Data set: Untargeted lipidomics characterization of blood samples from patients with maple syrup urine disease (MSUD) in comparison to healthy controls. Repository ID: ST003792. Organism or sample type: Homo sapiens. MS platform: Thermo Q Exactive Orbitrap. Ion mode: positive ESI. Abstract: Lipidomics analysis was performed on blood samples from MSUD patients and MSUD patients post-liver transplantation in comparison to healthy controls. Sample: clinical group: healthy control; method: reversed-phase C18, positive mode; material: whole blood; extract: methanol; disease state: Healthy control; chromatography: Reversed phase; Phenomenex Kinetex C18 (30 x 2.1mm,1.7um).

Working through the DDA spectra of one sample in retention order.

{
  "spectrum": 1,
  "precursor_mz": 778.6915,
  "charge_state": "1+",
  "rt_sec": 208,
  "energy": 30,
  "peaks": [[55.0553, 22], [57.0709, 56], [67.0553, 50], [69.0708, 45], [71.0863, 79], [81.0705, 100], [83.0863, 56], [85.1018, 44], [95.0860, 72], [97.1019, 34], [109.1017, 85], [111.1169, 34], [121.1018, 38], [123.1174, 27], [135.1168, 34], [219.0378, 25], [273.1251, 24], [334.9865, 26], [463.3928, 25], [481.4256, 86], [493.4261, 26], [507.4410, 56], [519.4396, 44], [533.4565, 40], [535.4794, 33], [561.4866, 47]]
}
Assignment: [M+NH4]+ of TG 45:2, C48H88O6 (rule-based lipid annotation).

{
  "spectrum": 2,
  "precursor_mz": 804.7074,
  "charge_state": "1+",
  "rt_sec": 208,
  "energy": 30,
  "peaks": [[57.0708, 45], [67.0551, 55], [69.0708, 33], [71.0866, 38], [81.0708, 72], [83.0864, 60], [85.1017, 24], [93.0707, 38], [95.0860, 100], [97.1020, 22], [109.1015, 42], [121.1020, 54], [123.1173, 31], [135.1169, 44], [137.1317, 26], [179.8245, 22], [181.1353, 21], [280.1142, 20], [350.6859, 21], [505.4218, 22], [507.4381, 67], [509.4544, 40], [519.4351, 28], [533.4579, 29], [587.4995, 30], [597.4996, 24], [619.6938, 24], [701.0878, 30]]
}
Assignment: Assigned ions: 121.1020 C9H13+, 95.0860 C7H11+, 83.0864 C6H11+, 81.0708 C6H9+, 67.0551 C5H7+, 57.0708 C4H9+. Ion formula C50H94NO6+; adduct and structure open. Class: Glycerolipids. Confidence 0.99.

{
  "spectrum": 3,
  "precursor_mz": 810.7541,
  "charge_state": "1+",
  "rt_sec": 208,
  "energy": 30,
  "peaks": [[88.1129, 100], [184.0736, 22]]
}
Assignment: Ion formula C50H100NO6+; adduct and structure open. Confidence 0.92.

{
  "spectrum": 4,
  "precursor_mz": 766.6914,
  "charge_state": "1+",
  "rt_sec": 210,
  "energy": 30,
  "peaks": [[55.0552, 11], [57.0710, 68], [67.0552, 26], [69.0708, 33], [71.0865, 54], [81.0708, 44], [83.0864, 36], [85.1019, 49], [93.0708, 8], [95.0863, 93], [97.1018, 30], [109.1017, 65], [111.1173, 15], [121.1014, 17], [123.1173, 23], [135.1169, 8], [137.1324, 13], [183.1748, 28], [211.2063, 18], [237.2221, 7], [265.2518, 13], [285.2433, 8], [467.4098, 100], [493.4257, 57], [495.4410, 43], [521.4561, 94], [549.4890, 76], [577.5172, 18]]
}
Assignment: Level 3: TG 44:1 | C47H88O6 | [M+NH4]+. Only the total of carbons and double bonds is known.

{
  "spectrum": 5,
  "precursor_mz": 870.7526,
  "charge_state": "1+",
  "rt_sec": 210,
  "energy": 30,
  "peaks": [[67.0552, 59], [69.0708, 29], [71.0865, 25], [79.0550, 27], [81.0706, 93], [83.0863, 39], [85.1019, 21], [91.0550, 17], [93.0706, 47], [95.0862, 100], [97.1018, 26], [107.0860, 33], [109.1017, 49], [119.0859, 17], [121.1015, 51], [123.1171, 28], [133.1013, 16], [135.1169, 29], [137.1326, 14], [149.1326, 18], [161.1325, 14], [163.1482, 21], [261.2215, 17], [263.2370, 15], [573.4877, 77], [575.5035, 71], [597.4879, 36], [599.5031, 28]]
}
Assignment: Level 3: TG 52:5 | C55H96O6 | [M+NH4]+.

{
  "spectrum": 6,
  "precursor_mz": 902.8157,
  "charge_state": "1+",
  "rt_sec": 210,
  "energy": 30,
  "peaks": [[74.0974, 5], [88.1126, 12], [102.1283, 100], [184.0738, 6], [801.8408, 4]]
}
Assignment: Ion formula C57H108NO6+; adduct and structure open. Class: Glycerolipids. Confidence 0.98.

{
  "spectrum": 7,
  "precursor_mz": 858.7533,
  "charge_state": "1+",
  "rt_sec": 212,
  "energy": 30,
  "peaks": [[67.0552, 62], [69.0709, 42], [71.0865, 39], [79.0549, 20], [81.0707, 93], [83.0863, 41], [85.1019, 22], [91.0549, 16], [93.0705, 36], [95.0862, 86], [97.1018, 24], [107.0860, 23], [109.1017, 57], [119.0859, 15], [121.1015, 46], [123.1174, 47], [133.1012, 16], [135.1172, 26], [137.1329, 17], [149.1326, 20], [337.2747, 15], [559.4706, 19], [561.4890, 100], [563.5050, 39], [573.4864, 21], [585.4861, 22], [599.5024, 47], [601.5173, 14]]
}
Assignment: Fragments: 561.4890 C36H65O4+, 123.1174 C9H15+, 109.1017 C8H13+, 95.0862 C7H11+, 81.0707 C6H9+, 67.0552 C5H7+. [M+NH4]+ of TG 51:4, C54H96O6 (rule-based lipid annotation).

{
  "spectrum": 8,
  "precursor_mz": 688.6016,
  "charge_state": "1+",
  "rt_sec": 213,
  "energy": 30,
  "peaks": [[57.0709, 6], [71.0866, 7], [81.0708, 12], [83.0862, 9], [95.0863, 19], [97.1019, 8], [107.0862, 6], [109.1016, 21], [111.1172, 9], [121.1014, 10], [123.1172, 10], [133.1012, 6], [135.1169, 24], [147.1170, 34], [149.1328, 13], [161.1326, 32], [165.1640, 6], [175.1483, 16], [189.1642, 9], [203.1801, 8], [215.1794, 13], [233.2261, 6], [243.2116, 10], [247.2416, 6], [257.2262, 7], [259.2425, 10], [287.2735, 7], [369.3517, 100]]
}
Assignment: Level 3: CE 20:5 | C47H74O2 | [M+NH4]+.

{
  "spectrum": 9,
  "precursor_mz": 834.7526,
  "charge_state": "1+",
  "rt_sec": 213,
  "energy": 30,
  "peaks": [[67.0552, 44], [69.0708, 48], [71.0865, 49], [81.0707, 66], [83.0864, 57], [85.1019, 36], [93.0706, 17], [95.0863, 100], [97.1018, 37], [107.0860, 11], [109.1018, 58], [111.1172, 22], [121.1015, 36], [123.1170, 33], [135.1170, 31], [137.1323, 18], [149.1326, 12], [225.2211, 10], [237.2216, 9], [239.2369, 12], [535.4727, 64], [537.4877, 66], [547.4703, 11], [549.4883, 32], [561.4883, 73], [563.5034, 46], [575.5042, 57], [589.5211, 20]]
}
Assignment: Level 3: TG 49:2 | C52H96O6 | [M+NH4]+.

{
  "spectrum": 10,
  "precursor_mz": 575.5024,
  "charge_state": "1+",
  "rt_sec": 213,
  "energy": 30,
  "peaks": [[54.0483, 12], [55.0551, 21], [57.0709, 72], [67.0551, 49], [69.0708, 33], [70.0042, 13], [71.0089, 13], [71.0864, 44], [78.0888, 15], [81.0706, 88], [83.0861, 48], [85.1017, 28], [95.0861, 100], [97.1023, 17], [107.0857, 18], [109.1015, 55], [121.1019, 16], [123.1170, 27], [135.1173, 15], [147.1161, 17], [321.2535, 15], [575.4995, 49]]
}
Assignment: Peaks explained: 109.1015 C8H13+, 95.0861 C7H11+, 81.0706 C6H9+, 57.0709 C4H9+. Ion formula C37H67O4+; adduct and structure open. Confidence 1.00.

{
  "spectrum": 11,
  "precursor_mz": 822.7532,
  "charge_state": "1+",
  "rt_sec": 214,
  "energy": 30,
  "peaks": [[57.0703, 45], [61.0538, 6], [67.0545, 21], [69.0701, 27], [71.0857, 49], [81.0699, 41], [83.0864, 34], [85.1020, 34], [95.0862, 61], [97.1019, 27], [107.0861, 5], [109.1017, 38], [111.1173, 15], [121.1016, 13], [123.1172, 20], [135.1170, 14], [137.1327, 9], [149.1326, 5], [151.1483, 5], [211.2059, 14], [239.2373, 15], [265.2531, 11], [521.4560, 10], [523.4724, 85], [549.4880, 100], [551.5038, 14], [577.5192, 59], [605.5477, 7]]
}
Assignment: triacylglycerol; TG 48:1; C51H96O6; [M+NH4]+.

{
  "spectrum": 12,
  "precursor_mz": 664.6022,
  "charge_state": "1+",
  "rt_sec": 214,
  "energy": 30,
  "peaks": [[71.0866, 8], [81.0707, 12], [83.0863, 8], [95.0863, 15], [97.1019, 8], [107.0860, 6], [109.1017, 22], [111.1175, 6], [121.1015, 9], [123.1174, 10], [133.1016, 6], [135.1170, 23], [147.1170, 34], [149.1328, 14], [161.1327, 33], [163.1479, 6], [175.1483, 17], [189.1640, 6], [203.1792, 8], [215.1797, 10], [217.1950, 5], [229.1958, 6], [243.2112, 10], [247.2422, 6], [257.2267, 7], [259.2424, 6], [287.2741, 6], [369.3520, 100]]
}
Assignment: Level 3: CE 18:3 | C45H74O2 | [M+NH4]+.

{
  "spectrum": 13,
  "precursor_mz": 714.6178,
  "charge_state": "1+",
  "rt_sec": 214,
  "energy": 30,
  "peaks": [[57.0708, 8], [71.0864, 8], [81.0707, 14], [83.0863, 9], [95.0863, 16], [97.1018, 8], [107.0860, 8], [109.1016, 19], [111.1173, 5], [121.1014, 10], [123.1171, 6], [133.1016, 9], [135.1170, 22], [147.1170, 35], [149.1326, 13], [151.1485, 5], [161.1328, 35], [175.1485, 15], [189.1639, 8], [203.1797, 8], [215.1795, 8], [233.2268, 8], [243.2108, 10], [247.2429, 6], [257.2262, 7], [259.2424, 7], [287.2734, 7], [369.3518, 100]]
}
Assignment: Fragments: 369.3518 C27H45+, 161.1328 C12H17+. Lipid: CE 22:6 (C49H76O2, [M+NH4]+).

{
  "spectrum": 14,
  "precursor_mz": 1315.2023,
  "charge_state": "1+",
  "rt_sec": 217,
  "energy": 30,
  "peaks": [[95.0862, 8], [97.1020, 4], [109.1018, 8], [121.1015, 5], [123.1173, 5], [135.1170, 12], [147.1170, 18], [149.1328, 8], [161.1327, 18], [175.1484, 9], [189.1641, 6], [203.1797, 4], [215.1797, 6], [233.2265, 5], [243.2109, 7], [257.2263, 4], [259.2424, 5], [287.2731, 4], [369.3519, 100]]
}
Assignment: Lipid CE 18:2 (C45H76O2, [2M+NH4]+); chains and positions are not fixed. This ion alone may not settle the call. Confidence 0.91.

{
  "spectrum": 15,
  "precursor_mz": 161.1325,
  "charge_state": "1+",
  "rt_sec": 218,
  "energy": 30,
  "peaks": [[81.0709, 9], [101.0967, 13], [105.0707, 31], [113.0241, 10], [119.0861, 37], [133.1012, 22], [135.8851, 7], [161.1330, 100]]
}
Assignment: Ion formula C12H17+; adduct and structure open. Possibly formed in the source. Confidence 1.00.

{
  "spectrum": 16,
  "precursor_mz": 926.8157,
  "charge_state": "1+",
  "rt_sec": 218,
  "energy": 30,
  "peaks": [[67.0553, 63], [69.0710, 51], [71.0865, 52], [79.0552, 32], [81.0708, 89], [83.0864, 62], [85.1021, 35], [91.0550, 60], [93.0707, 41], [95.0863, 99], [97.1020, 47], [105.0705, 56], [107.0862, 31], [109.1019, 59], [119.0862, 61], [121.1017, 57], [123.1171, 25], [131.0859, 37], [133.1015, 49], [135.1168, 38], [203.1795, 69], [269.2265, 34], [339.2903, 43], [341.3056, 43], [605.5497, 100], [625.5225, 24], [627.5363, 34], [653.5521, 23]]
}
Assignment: Ion formula C57H109NNaO6+; adduct and structure open. This ion alone may not settle the call. Confidence 0.93.

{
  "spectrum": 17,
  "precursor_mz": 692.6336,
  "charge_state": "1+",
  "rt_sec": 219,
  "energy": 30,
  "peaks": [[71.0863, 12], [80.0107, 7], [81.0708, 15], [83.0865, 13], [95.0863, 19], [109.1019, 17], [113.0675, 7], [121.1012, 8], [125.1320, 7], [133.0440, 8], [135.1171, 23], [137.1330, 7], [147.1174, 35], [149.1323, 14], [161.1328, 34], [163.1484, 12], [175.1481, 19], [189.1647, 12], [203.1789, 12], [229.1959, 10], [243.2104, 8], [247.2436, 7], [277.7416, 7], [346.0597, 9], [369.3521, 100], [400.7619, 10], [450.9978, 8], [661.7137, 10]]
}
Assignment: cholesteryl ester; CE 20:3; C47H78O2; [M+NH4]+.

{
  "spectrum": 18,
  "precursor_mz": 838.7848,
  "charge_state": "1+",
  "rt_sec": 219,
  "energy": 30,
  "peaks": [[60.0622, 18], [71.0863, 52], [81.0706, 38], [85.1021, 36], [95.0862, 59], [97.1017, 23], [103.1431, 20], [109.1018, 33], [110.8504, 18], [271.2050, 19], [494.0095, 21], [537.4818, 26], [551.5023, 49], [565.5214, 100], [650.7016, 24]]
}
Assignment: Fragments: 565.5214 C36H69O4+, 95.0862 C7H11+, 71.0863 C5H11+. Level 3: TG 49:0 | C52H100O6 | [M+NH4]+.

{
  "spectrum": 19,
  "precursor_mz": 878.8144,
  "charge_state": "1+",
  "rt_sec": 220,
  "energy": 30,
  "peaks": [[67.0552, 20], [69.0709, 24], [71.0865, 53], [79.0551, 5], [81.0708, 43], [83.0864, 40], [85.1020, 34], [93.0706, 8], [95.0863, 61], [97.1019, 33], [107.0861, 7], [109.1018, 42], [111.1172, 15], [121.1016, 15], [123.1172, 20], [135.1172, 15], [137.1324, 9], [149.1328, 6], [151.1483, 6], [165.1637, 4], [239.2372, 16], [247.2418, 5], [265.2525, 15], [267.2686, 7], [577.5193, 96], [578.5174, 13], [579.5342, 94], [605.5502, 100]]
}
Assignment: triacylglycerol; TG 52:1; C55H104O6; [M+NH4]+.

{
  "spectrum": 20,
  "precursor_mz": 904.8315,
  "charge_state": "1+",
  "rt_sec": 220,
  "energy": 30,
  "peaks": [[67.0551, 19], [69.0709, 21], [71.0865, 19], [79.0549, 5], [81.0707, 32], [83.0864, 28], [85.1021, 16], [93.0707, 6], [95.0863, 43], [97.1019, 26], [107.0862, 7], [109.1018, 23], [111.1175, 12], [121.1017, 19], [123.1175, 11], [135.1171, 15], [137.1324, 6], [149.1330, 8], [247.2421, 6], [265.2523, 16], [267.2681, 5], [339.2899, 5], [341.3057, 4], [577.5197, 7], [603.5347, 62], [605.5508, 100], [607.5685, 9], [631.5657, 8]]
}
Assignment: Level 3: TG 54:2 | C57H106O6 | [M+NH4]+.

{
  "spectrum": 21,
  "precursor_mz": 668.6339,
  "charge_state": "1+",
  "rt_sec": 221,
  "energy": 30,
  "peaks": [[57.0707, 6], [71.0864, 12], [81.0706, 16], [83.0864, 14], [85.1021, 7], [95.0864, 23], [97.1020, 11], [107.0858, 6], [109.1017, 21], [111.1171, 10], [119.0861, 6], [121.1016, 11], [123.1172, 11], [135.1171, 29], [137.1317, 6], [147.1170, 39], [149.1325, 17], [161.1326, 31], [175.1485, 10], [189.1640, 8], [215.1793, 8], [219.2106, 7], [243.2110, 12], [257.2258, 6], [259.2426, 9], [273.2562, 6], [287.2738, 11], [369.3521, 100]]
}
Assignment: Peaks explained: 369.3521 C27H45+, 161.1326 C12H17+, 147.1170 C11H15+, 135.1171 C10H15+, 109.1017 C8H13+, 95.0864 C7H11+. Fragments are those of a cholesteryl ester. Mass fits CE 18:1, C45H78O2, as [M+NH4]+.

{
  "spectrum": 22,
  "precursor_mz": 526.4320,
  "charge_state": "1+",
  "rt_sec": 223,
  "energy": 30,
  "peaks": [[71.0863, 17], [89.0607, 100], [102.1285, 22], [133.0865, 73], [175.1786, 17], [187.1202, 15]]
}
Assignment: Ion formula C27H60NO8+; adduct and structure open. Confidence 1.00.
